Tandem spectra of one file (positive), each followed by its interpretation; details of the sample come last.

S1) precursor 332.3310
# s >20%
332.331 [precursor]; 240.268 [C16H34N+ (C7H8 lost)]; 91.054 [C7H7+]
# m 5-20%
149.060; 128.953
# w <5%
241.272; 98.984; 95.086 [C7H11+]; 92.057; 81.070 [C6H9+]
The ion is C23H42N+. Class: Benzene and substituted derivatives. RT = 2.1 min

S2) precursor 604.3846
# s >20%
263.164 [C16H23O3+]; 207.102 [C12H15O3+]; 177.127 [C12H17O+]; 87.044 [C4H7O2+]
# m 5-20%
264.166; 208.105; 178.131; 163.076 [C10H11O2+]; 121.065 [C8H9O+]; 89.060
Cc1cc(CCC(=O)OCCOCCOCCOC(=O)CCc2cc(C)c(O)c(C(C)(C)C)c2)cc(C(C)(C)C)c1O or a close isomer (C34H50O8, [M+NH4]+). Class: Benzene and substituted derivatives. RT = 2.0 min.
Structure candidates for C34H50O8 [M+NH4]+, most likely first: Cc1cc(CCC(=O)OCCOCCOCCOC(=O)CCc2cc(C)c(O)c(C(C)(C)C)c2)cc(C(C)(C)C)c1O 43% | something else 57%

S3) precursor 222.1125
# s >20%
222.113 [precursor]; 178.123 [C11H16NO+ (CO2 lost)]; 163.039 [C9H7O3+ (C3H9N lost)]; 149.023 [C8H5O3+ (C4H11N lost)]; 119.049 [C8H7O+]
# m 5-20%
177.055 [C10H9O3+ (C2H7N lost)]; 163.075 [C10H11O2+ (C2H5NO lost)]; 111.968; 91.054 [C7H7+]; 90.977
The ion is C12H16NO3+. RT = 1.9 min

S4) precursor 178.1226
# s >20%
178.123 [precursor]; 119.049 [C8H7O+ (C3H9N lost)]
# m 5-20%
91.054 [C7H7+ (C4H9NO lost)]
# w <5%
155.975; 149.023; 138.992; 120.052; 103.075; 88.022
The ion is C11H16NO+. RT = 2.2 min.
Structure candidates for C11H16NO [M]+, most likely first: trimethyl(phenacyl)azanium, C[N+](C)(C)CC(=O)c1ccccc1 30% | something else 70%

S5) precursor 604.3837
# s >20%
263.164 [C16H23O3+]; 207.102 [C12H15O3+]; 177.127 [C12H17O+]; 87.044 [C4H7O2+]
# m 5-20%
264.167; 219.138 [C14H19O2+]; 208.105; 178.131; 163.076 [C10H11O2+]; 121.065 [C8H9O+]
Cc1cc(CCC(=O)OCCOCCOCCOC(=O)CCc2cc(C)c(O)c(C(C)(C)C)c2)cc(C(C)(C)C)c1O or a close isomer (C34H50O8, [M+NH4]+). Class: Benzene and substituted derivatives. RT = 2.3 min.
Structure candidates for C34H50O8 [M+NH4]+, most likely first: Cc1cc(CCC(=O)OCCOCCOCCOC(=O)CCc2cc(C)c(O)c(C(C)(C)C)c2)cc(C(C)(C)C)c1O 43% | something else 57%

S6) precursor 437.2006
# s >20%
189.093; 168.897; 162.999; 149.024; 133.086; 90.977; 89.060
No confident match or formula. RT = 2.3 min

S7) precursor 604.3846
# s >20%
263.164 [C16H23O3+]; 207.102 [C12H15O3+]; 177.127 [C12H17O+]; 87.044 [C4H7O2+]
# m 5-20%
264.168; 219.138 [C14H19O2+]; 208.106; 178.131; 163.075 [C10H11O2+]; 121.065 [C8H9O+]
Cc1cc(CCC(=O)OCCOCCOCCOC(=O)CCc2cc(C)c(O)c(C(C)(C)C)c2)cc(C(C)(C)C)c1O or a close isomer (C34H50O8, [M+NH4]+). Class: Benzene and substituted derivatives. RT = 2.2 min.
Structure candidates for C34H50O8 [M+NH4]+, most likely first: Cc1cc(CCC(=O)OCCOCCOCCOC(=O)CCc2cc(C)c(O)c(C(C)(C)C)c2)cc(C(C)(C)C)c1O 43% | something else 57%

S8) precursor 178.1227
# s >20%
178.123 [precursor]; 119.049 [C8H7O+ (C3H9N lost)]
# m 5-20%
91.054 [C7H7+ (C4H9NO lost)]
# w <5%
155.974; 149.023; 121.101; 120.052
The ion is C11H16NO+. RT = 1.7 min.
Structure candidates for C11H16NO [M]+, most likely first: trimethyl(phenacyl)azanium, C[N+](C)(C)CC(=O)c1ccccc1 30% | something else 70%

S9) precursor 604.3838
# s >20%
263.164 [C16H23O3+]; 207.102 [C12H15O3+]; 177.127 [C12H17O+]; 87.044 [C4H7O2+]
# m 5-20%
264.168; 219.138 [C14H19O2+]; 208.105; 178.131; 163.076 [C10H11O2+]; 121.065 [C8H9O+]
Cc1cc(CCC(=O)OCCOCCOCCOC(=O)CCc2cc(C)c(O)c(C(C)(C)C)c2)cc(C(C)(C)C)c1O or a close isomer (C34H50O8, [M+NH4]+). Class: Benzene and substituted derivatives. RT = 2.4 min.
Structure candidates for C34H50O8 [M+NH4]+, most likely first: Cc1cc(CCC(=O)OCCOCCOCCOC(=O)CCc2cc(C)c(O)c(C(C)(C)C)c2)cc(C(C)(C)C)c1O 43% | something else 57%

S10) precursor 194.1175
# s >20%
194.117 [precursor]; 135.044 [C8H7O2+ (C3H9N lost)]
# m 5-20%
167.070
# w <5%
136.048; 111.968; 109.959; 107.960; 107.049 [C7H7O+ (C4H9NO lost)]; 95.049 [C6H7O+ (C5H9NO lost)]; 89.060
The ion is C11H16NO2+. RT = 2.2 min.
Structure candidates for C11H16NO2 [M]+, most likely first: (4-carboxyphenyl)methyl-trimethylazanium, C[N+](C)(C)Cc1ccc(C(=O)O)cc1 9% | C[N+](C)(C)CC(=O)c1ccc(O)cc1 (in silico) 5% | something else 86%

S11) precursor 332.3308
# s >20%
332.331 [precursor]; 240.268 [C16H34N+ (C7H8 lost)]; 91.054 [C7H7+]
# w <5%
241.272; 149.060; 128.953; 92.057
The ion is C23H42N+. Class: Benzene and substituted derivatives. RT = 2.4 min

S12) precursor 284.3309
# s >20%
284.330 [precursor]; 242.285 [C16H36N+ (C3H6 lost)]
# m 5-20%
243.287; 80.948
# w <5%
239.149; 109.101; 93.070; 90.977; 89.060; 85.101 [C6H13+]
The ion is C19H42N+. Class: Organonitrogen compounds. RT = 2.2 min

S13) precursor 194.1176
# s >20%
194.118 [precursor]; 135.044 [C8H7O2+ (C3H9N lost)]
# m 5-20%
109.959; 107.960
# w <5%
171.959; 169.960; 153.948; 151.950; 136.047; 107.049 [C7H7O+ (C4H9NO lost)]
The ion is C11H16NO2+. RT = 1.9 min

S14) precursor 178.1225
# s >20%
178.123 [precursor]; 119.049 [C8H7O+ (C3H9N lost)]
# m 5-20%
91.054 [C7H7+ (C4H9NO lost)]
# w <5%
155.975; 149.023; 138.992; 121.101; 120.053; 88.022
The ion is C11H16NO+. RT = 2.4 min

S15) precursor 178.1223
# s >20%
178.123 [precursor]; 119.049 [C8H7O+ (C3H9N lost)]
# m 5-20%
91.054 [C7H7+ (C4H9NO lost)]
# w <5%
161.096; 155.975; 149.023; 137.096; 121.101; 120.052; 88.022
The ion is C11H16NO+. RT = 2.0 min.
Structure candidates for C11H16NO [M]+, most likely first: trimethyl(phenacyl)azanium, C[N+](C)(C)CC(=O)c1ccccc1 30% | something else 70%

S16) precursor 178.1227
# s >20%
178.123 [precursor]; 149.023; 119.049 [C8H7O+ (C3H9N lost)]
# m 5-20%
91.054 [C7H7+ (C4H9NO lost)]
# w <5%
155.975; 150.027; 121.101; 121.029; 120.053; 105.034
The ion is C11H16NO+. RT = 1.9 min.
Structure candidates for C11H16NO [M]+, most likely first: trimethyl(phenacyl)azanium, C[N+](C)(C)CC(=O)c1ccccc1 30% | something else 70%

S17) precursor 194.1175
# s >20%
194.118 [precursor]; 135.044 [C8H7O2+ (C3H9N lost)]
# w <5%
171.038; 167.070; 136.047; 111.968; 109.959; 107.049 [C7H7O+ (C4H9NO lost)]; 95.049 [C6H7O+ (C5H9NO lost)]; 89.060
The ion is C11H16NO2+. RT = 2.3 min.
Structure candidates for C11H16NO2 [M]+, most likely first: (4-carboxyphenyl)methyl-trimethylazanium, C[N+](C)(C)Cc1ccc(C(=O)O)cc1 9% | C[N+](C)(C)CC(=O)c1ccc(O)cc1 (in silico) 5% | something else 86%

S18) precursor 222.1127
# s >20%
222.113 [precursor]; 178.123 [C11H16NO+ (CO2 lost)]; 163.039 [C9H7O3+ (C3H9N lost)]; 149.023 [C8H5O3+ (C4H11N lost)]; 119.049 [C8H7O+]; 90.977
# m 5-20%
177.055 [C10H9O3+ (C2H7N lost)]; 163.075 [C10H11O2+ (C2H5NO lost)]; 135.044 [C8H7O2+ (C4H9NO lost)]; 91.054 [C7H7+]
The ion is C12H16NO3+. RT = 1.8 min

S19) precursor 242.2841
# s >20%
242.284 [precursor]
# m 5-20%
85.101 [C6H13+]
# w <5%
177.979; 159.969; 131.974; 95.086
The ion is C16H36N+. Class: Organonitrogen compounds. RT = 2.3 min

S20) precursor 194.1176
# s >20%
194.118 [precursor]; 135.044 [C8H7O2+ (C3H9N lost)]
# m 5-20%
109.959; 107.960
# w <5%
171.959; 169.961; 153.948; 151.950; 136.048; 107.049 [C7H7O+ (C4H9NO lost)]
The ion is C11H16NO2+. RT = 1.7 min

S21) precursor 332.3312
# s >20%
332.331 [precursor]; 149.060; 91.054 [C7H7+]
# m 5-20%
240.269 [C16H34N+ (C7H8 lost)]; 128.953
# w <5%
241.271; 135.117 [C10H15+]; 135.003; 98.984; 95.085 [C7H11+]
The ion is C23H42N+. Class: Benzene and substituted derivatives. RT = 2.0 min

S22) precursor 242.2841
# s >20%
242.284 [precursor]
# m 5-20%
85.101 [C6H13+]
# w <5%
159.969; 135.117; 121.101; 107.086; 95.086; 86.105; 83.086 [C6H11+]; 81.070
The ion is C16H36N+. RT = 2.0 min.
Structure candidates for C16H35N [M+H]+, most likely first: Hexadecylamine, CCCCCCCCCCCCCCCCN 21% | something else 79%

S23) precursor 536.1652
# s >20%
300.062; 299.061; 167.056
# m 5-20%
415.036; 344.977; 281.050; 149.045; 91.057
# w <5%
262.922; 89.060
Unassigned. RT = 1.8 min

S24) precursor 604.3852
# s >20%
263.164 [C16H23O3+]; 207.102 [C12H15O3+]; 177.127 [C12H17O+]; 87.044 [C4H7O2+]
# m 5-20%
264.169; 208.105; 178.131; 163.076 [C10H11O2+]; 121.065 [C8H9O+]; 89.060
Cc1cc(CCC(=O)OCCOCCOCCOC(=O)CCc2cc(C)c(O)c(C(C)(C)C)c2)cc(C(C)(C)C)c1O or a close isomer (C34H50O8, [M+NH4]+). Class: Benzene and substituted derivatives. RT = 1.7 min.
Structure candidates for C34H50O8 [M+NH4]+, most likely first: Cc1cc(CCC(=O)OCCOCCOCCOC(=O)CCc2cc(C)c(O)c(C(C)(C)C)c2)cc(C(C)(C)C)c1O 43% | something else 57%

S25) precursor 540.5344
# s >20%
540.535 [precursor]; 311.293 [C20H39O2+]; 284.294 [C18H38NO+]; 283.262 [C18H35O2+]; 256.263 [C16H34NO+]
# m 5-20%
200.952; 133.086; 102.091 [C5H12NO+]; 89.060; 88.076 [C4H10NO+]
The ion is C34H70NO3+. RT = 2.4 min

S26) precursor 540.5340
# s >20%
540.535 [precursor]; 311.294 [C20H39O2+]; 284.293 [C18H38NO+]; 256.263 [C16H34NO+]; 89.060
# m 5-20%
312.297; 283.262 [C18H35O2+]; 257.266; 200.952; 133.086
The ion is C34H70NO3+. RT = 2.3 min

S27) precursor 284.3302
# s >20%
284.330 [precursor]; 243.287; 242.284 [C16H36N+ (C3H6 lost)]
# m 5-20%
85.101 [C6H13+]; 80.948
# w <5%
109.101; 95.085; 90.977
The ion is C19H42N+. Class: Organonitrogen compounds. RT = 2.3 min

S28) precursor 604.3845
# s >20%
263.164 [C16H23O3+]; 207.102 [C12H15O3+]; 177.128 [C12H17O+]; 87.044 [C4H7O2+]
# m 5-20%
264.167; 208.106; 178.131; 163.076 [C10H11O2+]; 121.065 [C8H9O+]; 89.060
Cc1cc(CCC(=O)OCCOCCOCCOC(=O)CCc2cc(C)c(O)c(C(C)(C)C)c2)cc(C(C)(C)C)c1O or a close isomer (C34H50O8, [M+NH4]+). RT = 1.8 min.
Structure candidates for C34H50O8 [M+NH4]+, most likely first: Cc1cc(CCC(=O)OCCOCCOCCOC(=O)CCc2cc(C)c(O)c(C(C)(C)C)c2)cc(C(C)(C)C)c1O 42% | something else 58%

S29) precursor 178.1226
# s >20%
178.123 [precursor]; 119.049 [C8H7O+ (C3H9N lost)]
# m 5-20%
91.054 [C7H7+ (C4H9NO lost)]
# w <5%
155.975; 149.023; 121.101; 120.053; 92.058
The ion is C11H16NO+. RT = 2.1 min.
Structure candidates for C11H16NO [M]+, most likely first: trimethyl(phenacyl)azanium, C[N+](C)(C)CC(=O)c1ccccc1 30% | something else 70%

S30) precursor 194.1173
# s >20%
194.118 [precursor]; 135.044 [C8H7O2+ (C3H9N lost)]
# w <5%
177.164; 167.070; 149.060; 136.047; 111.968; 107.049 [C7H7O+ (C4H9NO lost)]; 95.049 [C6H7O+ (C5H9NO lost)]; 89.060
The ion is C11H16NO2+. RT = 2.4 min.
Structure candidates for C11H16NO2 [M]+, most likely first: (4-carboxyphenyl)methyl-trimethylazanium, C[N+](C)(C)Cc1ccc(C(=O)O)cc1 9% | C[N+](C)(C)CC(=O)c1ccc(O)cc1 (in silico) 5% | something else 86%

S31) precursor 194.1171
# s >20%
194.118 [precursor]; 135.044 [C8H7O2+ (C3H9N lost)]
# m 5-20%
109.959; 107.960
# w <5%
153.949; 151.950; 136.047; 111.968; 107.049 [C7H7O+ (C4H9NO lost)]; 89.060
The ion is C11H16NO2+. RT = 2.0 min

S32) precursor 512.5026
# s >20%
512.503 [precursor]; 283.263 [C18H35O2+]; 256.263 [C16H34NO+]
# m 5-20%
284.265; 274.273 [C16H36NO2+]; 257.267; 162.998; 133.086; 102.091 [C5H12NO+]; 89.060
The ion is C32H66NO3+. Class: Fatty Acyls. RT = 2.2 min

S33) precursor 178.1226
# s >20%
178.123 [precursor]; 119.049 [C8H7O+ (C3H9N lost)]
# m 5-20%
91.054 [C7H7+ (C4H9NO lost)]
# w <5%
155.974; 149.023; 138.993; 120.052; 103.075; 88.022
The ion is C11H16NO+. RT = 2.3 min.
Structure candidates for C11H16NO [M]+, most likely first: trimethyl(phenacyl)azanium, C[N+](C)(C)CC(=O)c1ccccc1 30% | something else 70%

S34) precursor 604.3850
# s >20%
263.164 [C16H23O3+]; 207.102 [C12H15O3+]; 177.127 [C12H17O+]; 87.044 [C4H7O2+]
# m 5-20%
264.167; 219.138 [C14H19O2+]; 178.130; 163.076 [C10H11O2+]; 121.065 [C8H9O+]; 89.060
Cc1cc(CCC(=O)OCCOCCOCCOC(=O)CCc2cc(C)c(O)c(C(C)(C)C)c2)cc(C(C)(C)C)c1O or a close isomer (C34H50O8, [M+NH4]+). Class: Benzene and substituted derivatives. RT = 2.1 min.
Structure candidates for C34H50O8 [M+NH4]+, most likely first: Cc1cc(CCC(=O)OCCOCCOCCOC(=O)CCc2cc(C)c(O)c(C(C)(C)C)c2)cc(C(C)(C)C)c1O 43% | something else 57%

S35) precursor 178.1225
# s >20%
178.123 [precursor]; 119.049 [C8H7O+ (C3H9N lost)]
# m 5-20%
91.054 [C7H7+ (C4H9NO lost)]
# w <5%
159.081; 155.975; 149.024; 121.101; 120.053; 95.086
The ion is C11H16NO+. RT = 1.8 min.
Structure candidates for C11H16NO [M]+, most likely first: trimethyl(phenacyl)azanium, C[N+](C)(C)CC(=O)c1ccccc1 30% | something else 70%

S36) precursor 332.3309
# s >20%
332.331 [precursor]; 240.268 [C16H34N+ (C7H8 lost)]; 91.054 [C7H7+]
# m 5-20%
149.060; 128.953
# w <5%
297.219; 241.272; 119.085; 98.984; 92.058
The ion is C23H42N+. Class: Benzene and substituted derivatives. RT = 2.2 min

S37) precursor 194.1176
# s >20%
194.118 [precursor]; 135.044 [C8H7O2+ (C3H9N lost)]
# m 5-20%
109.959; 107.960
# w <5%
177.164; 171.959; 153.948; 151.950; 136.047; 107.049 [C7H7O+ (C4H9NO lost)]
The ion is C11H16NO2+. RT = 1.8 min

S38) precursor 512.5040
# s >20%
512.503 [precursor]; 283.263 [C18H35O2+]; 256.263 [C16H34NO+]
# m 5-20%
284.267; 257.269; 162.998; 102.091 [C5H12NO+]; 90.977; 89.060; 88.076 [C4H10NO+]
The ion is C32H66NO3+. RT = 2.3 min

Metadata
Acquired on: Q Exactive
Run type: blank
Title: ONR RatStudy
Tags: Sleep Deprivation
